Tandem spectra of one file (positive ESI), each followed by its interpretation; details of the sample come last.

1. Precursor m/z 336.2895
{71.0863, 190} <C5H11+>; {72.0451, 91} <C3H6NO+>; {99.0810, 325} <C6H11O+>; {128.1074, 89} <C7H14NO+>; {165.1275, 108} <C11H17O+>; {212.1646, 94} <C12H22NO2+>; {238.2168, 1000} <C15H28NO+>; {239.2201, 129}; {291.2322, 600} <C19H31O2+>; {336.2903, 342} <C21H38NO2+ precursor>
Result: C21H38NO2+; most likely C21H37NO2 as [M+H]+. No structure assigned. RT = 4.6 min

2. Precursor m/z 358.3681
{80.9485, 30}; {88.0764, 16}; {89.0602, 10}; {90.9772, 35}; {91.0582, 16}; {106.0866, 26}; {296.2950, 127} <C19H38NO+>; {297.2988, 30}; {340.3573, 39} <C22H46NO+>; {358.3680, 1000} <C22H48NO2+ precursor>
Result: Ion formula C22H48NO2+; adduct and structure open. RT = 4.4 min

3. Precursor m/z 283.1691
{57.0707, 144} <C4H9+>; {72.0451, 109}; {89.0603, 269}; {95.0861, 84} <C7H11+>; {121.0651, 1000} <C8H9O+>; {133.0862, 101}; {175.1120, 112} <C12H15O+>; {227.1066, 137} <C15H15O2+>; {250.9391, 109}; {283.1711, 228} <C19H23O2+ precursor>
Result: Ion formula C19H23O2+; adduct and structure open. RT = 4.7 min

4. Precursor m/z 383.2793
{71.0862, 52} <C5H11+>; {81.0705, 66} <C6H9+>; {83.0861, 53} <C6H11+>; {95.0860, 65} <C7H11+>; {97.1016, 62} <C7H13+>; {99.0808, 50} <C6H11O+>; {165.1275, 273} <C11H17O+>; {235.1691, 120} <C15H23O2+>; {291.2318, 1000} <C19H31O2+>; {292.2352, 169}
Result: C22H39O5+; most likely C22H38O5 as [M+H]+. No structure assigned. Class: Fatty Acyls. RT = 3.7 min.
Structure candidates for C22H38O5 [M+H]+, most likely first: CCCCCc1cc(C)c(CCCCCCCCC(=O)OCC(O)CO)o1 (in silico), p=8%; CCCCc1oc(CCCCCCCCC(=O)OCC(O)CO)c(C)c1C (in silico), p=4%; not listed, p=88%

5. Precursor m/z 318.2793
{81.0705, 48} <C6H9+>; {87.0447, 63}; {90.9772, 117}; {91.0548, 1000} <C7H7+>; {92.0580, 50}; {95.0860, 73} <C7H11+>; {109.1015, 63} <C8H13+>; {225.0547, 175}; {256.2631, 44}; {318.2746, 261}
Result: Ion formula C21H36NO+; adduct and structure open. RT = 4.8 min

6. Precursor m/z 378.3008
{71.0863, 47} <C5H11+>; {80.9485, 46}; {88.0763, 1000} <C4H10NO+>; {89.0603, 81}; {90.9773, 154}; {99.0810, 45} <C6H11O+>; {250.9384, 56}; {280.2269, 121}; {291.2319, 191} <C19H31O2+>; {328.8642, 116}
Result: Ion formula C23H40NO3+; adduct and structure open. RT = 4.0 min

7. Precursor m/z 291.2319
{81.0705, 205} <C6H9+>; {90.9773, 151}; {93.0705, 132} <C7H9+>; {95.0861, 202} <C7H11+>; {99.0810, 117} <C6H11O+>; {109.0652, 520} <C7H9O+>; {109.1015, 118} <C8H13+>; {165.1277, 1000} <C11H17O+>; {235.1693, 306} <C15H23O2+>; {291.2319, 801} <C19H31O2+ precursor>
Result: Ion formula C19H31O2+; adduct and structure open. RT = 4.6 min

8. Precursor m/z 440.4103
{62.0609, 115} <C2H8NO+>; {85.0655, 57} <C5H9O+>; {102.0918, 87} <C5H12NO+>; {123.1171, 65}; {283.2634, 401} <C18H35O2+>; {284.2668, 56}; {300.2900, 169} <C18H38NO2+>; {340.3212, 1000} <C21H42NO2+>; {341.3244, 194}; {440.4103, 307} <C27H54NO3+ precursor>
Result: C27H54NO3+; most likely C27H53NO3 as [M+H]+. No structure assigned. Class: Fatty Acyls. RT = 4.4 min.
Structure candidates for C27H53NO3 [M+H]+, most likely first: CCCCCCCCCCCCCCCC(=O)OCCN1C(C)(C)CC(O)CC1(C)C (in silico), p=20%; not listed, p=80%

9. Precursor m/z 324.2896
{62.0608, 1000} <C2H8NO+>; {67.0549, 44} <C5H7+>; {69.0706, 41} <C5H9+>; {81.0705, 100} <C6H9+>; {83.0862, 39}; {95.0860, 124} <C7H11+>; {109.1015, 93} <C8H13+>; {123.1170, 53}; {292.2354, 73}; {306.2788, 60}
Result: Lipid NAE 18:2 (C20H37NO2, [M+H]+); chains and positions are not fixed. RT = 3.7 min

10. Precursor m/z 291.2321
{81.0705, 241} <C6H9+>; {90.9772, 302}; {95.0860, 238} <C7H11+>; {99.0810, 138} <C6H11O+>; {109.0652, 538} <C7H9O+>; {109.1015, 148} <C8H13+>; {165.1275, 1000} <C11H17O+>; {235.1696, 345} <C15H23O2+>; {258.9380, 205}; {291.2318, 790} <C19H31O2+ precursor>
Result: Ion formula C19H31O2+; adduct and structure open. RT = 3.4 min

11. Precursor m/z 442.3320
{80.9486, 109}; {90.9771, 142}; {116.0709, 85}; {121.0651, 169} <C8H9O+>; {177.1276, 1000} <C12H17O+>; {178.1308, 80}; {205.1221, 158} <C13H17O2+>; {232.9284, 144}; {250.9385, 191}; {261.1850, 285} <C17H25O2+>
Result: C28H44NO3+; most likely C28H40O3 as [M+NH4]+. No structure assigned. RT = 3.8 min

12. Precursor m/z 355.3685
{81.0705, 43} <C6H9+>; {83.0862, 62} <C6H11+>; {90.9772, 77}; {91.0580, 159}; {97.1017, 68} <C7H13+>; {285.0099, 50}; {324.3263, 1000} <C21H42NO+>; {325.3298, 196}; {338.3420, 164} <C22H44NO+>; {355.3689, 124} <C22H47N2O+ precursor>
Result: C22H47N2O+; most likely C22H46N2O as [M+H]+. No structure assigned. RT = 4.7 min.
Structure candidates for C22H46N2O [M+H]+, most likely first: N-[3-(methylamino)propyl]octadecanamide, CCCCCCCCCCCCCCCCCC(=O)NCCCNC, p=18%; not listed, p=82%

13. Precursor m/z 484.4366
{62.0608, 61} <C2H8NO+>; {73.0291, 220} <C3H5O2+>; {102.0918, 87} <C5H12NO+>; {123.1171, 105}; {129.0912, 98} <C7H13O2+>; {283.2632, 298} <C18H35O2+>; {300.2899, 94} <C18H38NO2+>; {340.3210, 1000} <C21H42NO2+>; {341.3244, 169}; {484.4362, 176} <C29H58NO4+ precursor>
Result: Ion formula probably C29H58NO4+. RT = 4.7 min

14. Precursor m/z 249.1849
{79.0548, 26}; {118.0778, 23}; {133.1012, 39}; {150.0675, 337} <C9H10O2+•>; {151.0708, 28}; {160.1246, 114} <C12H16+•>; {161.0960, 1000} <C11H13O+>; {162.0993, 102}; {176.1195, 67}; {191.0702, 18}
Result: Ion formula C16H25O2+; adduct and structure open. RT = 3.7 min

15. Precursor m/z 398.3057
{71.0863, 55}; {91.0548, 1000} <C7H7+>; {92.0581, 50}; {99.0809, 64}; {108.0812, 651} <C7H10N+>; {109.0845, 32}; {165.1276, 46} <C11H17O+>; {291.2320, 148} <C19H31O2+>; {300.2324, 54} <C20H30NO+>; {381.2791, 49}
Result: Level 3: related to FA 18:2 amide of benzylamine, with +CO (+27.9949 Da). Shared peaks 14, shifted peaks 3. So [M+H]+ of C26H39NO2. The scaffold is a hypothesis. RT = 4.8 min

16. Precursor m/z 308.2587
{71.0862, 129} <C5H11+>; {90.9772, 133}; {95.0860, 176} <C7H11+>; {99.0809, 204} <C6H11O+>; {109.1017, 135} <C8H13+>; {165.1276, 241} <C11H17O+>; {256.9052, 239}; {274.9136, 262}; {291.2321, 1000} <C19H31O2+>; {292.2351, 137}
Result: Ion formula C19H34NO2+; adduct and structure open. RT = 3.5 min

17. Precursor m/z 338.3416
{69.0706, 567} <C5H9+>; {71.0862, 428} <C5H11+>; {81.0705, 509} <C6H9+>; {83.0861, 924} <C6H11+>; {95.0860, 642} <C7H11+>; {97.1016, 1000} <C7H13+>; {109.1015, 464} <C8H13+>; {111.1172, 557} <C8H15+>; {121.1014, 419} <C9H13+>; {135.1169, 550} <C10H15+>
Result: Ion formula C22H44NO+; adduct and structure open. RT = 3.1 min

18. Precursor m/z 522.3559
{80.9485, 57}; {86.0970, 101} <C5H12N+>; {89.0603, 56}; {90.9772, 44}; {104.1074, 684} <C5H14NO+>; {105.0702, 29}; {133.0858, 30}; {184.0735, 1000} <C5H15NO4P+>; {185.0767, 35}; {504.3425, 30}
Result: LPC 18:1, C26H52NO7P, [M+H]+; lysophosphatidylcholine by its class-specific fragments. RT = 3.6 min

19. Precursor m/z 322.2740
{71.0863, 264} <C5H11+>; {95.0860, 222} <C7H11+>; {97.1017, 181} <C7H13+>; {99.0809, 326} <C6H11O+>; {109.1015, 224} <C8H13+>; {165.1276, 184} <C11H17O+>; {224.2009, 357} <C14H26NO+>; {291.2318, 1000} <C19H31O2+>; {292.2352, 197}; {322.2749, 187} <C20H36NO2+ precursor>
Result: C20H36NO2+; most likely C20H35NO2 as [M+H]+. No structure assigned. Class: Fatty Acyls. RT = 3.7 min.
Structure candidates for C20H35NO2 [M+H]+, most likely first: CCCCCc1cc(C)c(CCCCCCCCC(=O)NC)o1 (in silico), p=10%; not listed, p=90%

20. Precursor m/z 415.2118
{80.9485, 160}; {89.0603, 215}; {90.9771, 109}; {91.0584, 63}; {119.0858, 1000} <C9H11+>; {120.0892, 74}; {133.0861, 100}; {189.0160, 53}; {302.1449, 62}; {344.9768, 51}
Result: Ion formula C24H31O6+; adduct and structure open. RT = 4.9 min

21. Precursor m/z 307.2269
{81.0704, 146} <C6H9+>; {90.9772, 261}; {95.0860, 181} <C7H11+>; {99.0808, 259} <C6H11O+>; {107.9671, 257}; {109.1016, 143} <C8H13+>; {165.1274, 1000} <C11H17O+>; {256.9043, 243}; {274.9139, 319}; {307.2252, 362} <C19H31O3+ precursor>
Result: Ion formula C19H31O3+; adduct and structure open. RT = 3.2 min

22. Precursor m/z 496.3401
{57.0707, 176} <C4H9+>; {71.0862, 205} <C5H11+>; {85.1017, 204} <C6H13+>; {86.0969, 93} <C5H12N+>; {101.0601, 115} <C5H9O2+>; {104.1073, 747} <C5H14NO+>; {111.0444, 66} <C6H7O2+>; {129.0547, 146} <C6H9O3+>; {147.0652, 124} <C6H11O4+>; {184.0734, 1000} <C5H15NO4P+>
Result: [M+H]+ of LPC 16:0, C24H50NO7P (rule-based lipid annotation). RT = 3.7 min

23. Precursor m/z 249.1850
{79.0549, 24}; {133.1013, 35}; {150.0676, 310} <C9H10O2+•>; {151.0709, 26}; {160.1247, 92}; {161.0961, 1000} <C11H13O+>; {162.0994, 108}; {176.1196, 66}; {191.0702, 24}; {232.0757, 23}
Result: Ion formula C16H25O2+; adduct and structure open. RT = 3.1 min

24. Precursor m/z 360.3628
{58.0660, 77} <C3H8N+>; {90.9772, 11}; {91.0548, 343} <C7H7+>; {92.0581, 19}; {232.9279, 12}; {250.9384, 11}; {268.3001, 339} <C18H38N+>; {269.3035, 52}; {360.3626, 1000} <C25H46N+ precursor>
Result: [M]+ of C25H46N: Cetalkonium, CCCCCCCCCCCCCCCC[N+](C)(C)Cc1ccccc1, or an isomer much like it. Class: Benzene and substituted derivatives. RT = 3.2 min.
Structure candidates for C25H46N [M]+, most likely first: Cetalkonium, CCCCCCCCCCCCCCCC[N+](C)(C)Cc1ccccc1, p=96%; not listed, p=4%

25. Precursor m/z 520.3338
{80.9485, 128}; {87.0446, 110} <C4H7O2+>; {89.0603, 1000} <C4H9O2+>; {90.9772, 161}; {105.0704, 94} <C8H9+>; {107.0705, 82} <C4H11O3+>; {107.9672, 81}; {133.0861, 640} <C6H13O3+>; {177.1125, 76} <C8H17O4+>; {299.0620, 68}
Result: Ion formula C22H50NO12+; adduct and structure open. Class: Organooxygen compounds. RT = 3.8 min

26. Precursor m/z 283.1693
{57.0707, 122} <C4H9+>; {89.0603, 118}; {121.0651, 1000} <C8H9O+>; {121.1014, 132} <C9H13+>; {133.1013, 76} <C10H13+>; {147.1169, 173} <C11H15+>; {161.0962, 66} <C11H13O+>; {175.1119, 236} <C12H15O+>; {227.1068, 155} <C15H15O2+>; {283.1696, 548} <C19H23O2+ precursor>
Result: Ion formula C19H23O2+; adduct and structure open. RT = 4.1 min

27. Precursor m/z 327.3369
{72.0814, 32}; {80.9484, 31}; {82.9454, 35}; {89.0602, 104}; {98.9846, 272}; {133.0860, 42}; {296.2946, 1000} <C19H38NO+>; {297.2979, 184}; {310.3102, 153}; {327.3371, 116} <C20H43N2O+ precursor>
Result: C20H43N2O+; most likely C20H42N2O as [M+H]+. No structure assigned. RT = 3.1 min.
Structure candidates for C20H42N2O [M+H]+, most likely first: N-[3-(methylamino)propyl]hexadecanamide, CCCCCCCCCCCCCCCC(=O)NCCCNC, p=24%; CCCCCCCCCCCCCCCC(=O)N(C)CCCN (in silico), p=3%; not listed, p=73%

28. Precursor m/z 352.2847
{62.0609, 1000} <C2H8NO+>; {81.0706, 66} <C6H9+>; {90.9772, 752}; {95.0859, 72} <C7H11+>; {99.0810, 59} <C6H11O+>; {107.9671, 118}; {165.1275, 111} <C11H17O+>; {291.2322, 423} <C19H31O2+>; {292.2357, 68}; {334.2746, 74} <C21H36NO2+>
Result: C21H38NO3+; most likely C21H37NO3 as [M+H]+. No structure assigned. RT = 3.2 min

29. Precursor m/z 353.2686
{81.0706, 108} <C6H9+>; {90.9772, 163}; {95.0861, 145} <C7H11+>; {99.0809, 109} <C6H11O+>; {107.9672, 132}; {109.1017, 112} <C8H13+>; {165.1278, 291} <C11H17O+>; {235.1693, 103} <C15H23O2+>; {291.2321, 1000} <C19H31O2+>; {292.2355, 163}
Result: C21H37O4+; most likely C21H36O4 as [M+H]+. No structure assigned. Class: Fatty Acyls. RT = 4.5 min.
Structure candidates for C21H36O4 [M+H]+, most likely first: CCCCCc1cc(C)c(CCCCCCCCC(=O)OCCO)o1 (in silico), p=15%; CCCCc1oc(CCCCCCCCC(=O)OCCO)c(C)c1C (in silico), p=3%; not listed, p=82%

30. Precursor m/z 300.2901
{62.0609, 1000} <C2H8NO+>; {69.0124, 90}; {89.0604, 114}; {95.0860, 97} <C7H11+>; {234.9615, 158}; {240.2322, 170} <C15H30NO+>; {245.0774, 79}; {250.9155, 80}; {282.2793, 85} <C18H36NO+>; {283.2629, 163}
Result: Level 3: NAE 16:0 | C18H37NO2 | [M+H]+. The spectrum gives chain length, not branching or attachment site. RT = 4.7 min

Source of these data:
Sample origin: Mus musculus
Acquired on: Q Exactive Plus
Treatment: acetamiprid
Strain: Neuro-2a
Material: cells
Title: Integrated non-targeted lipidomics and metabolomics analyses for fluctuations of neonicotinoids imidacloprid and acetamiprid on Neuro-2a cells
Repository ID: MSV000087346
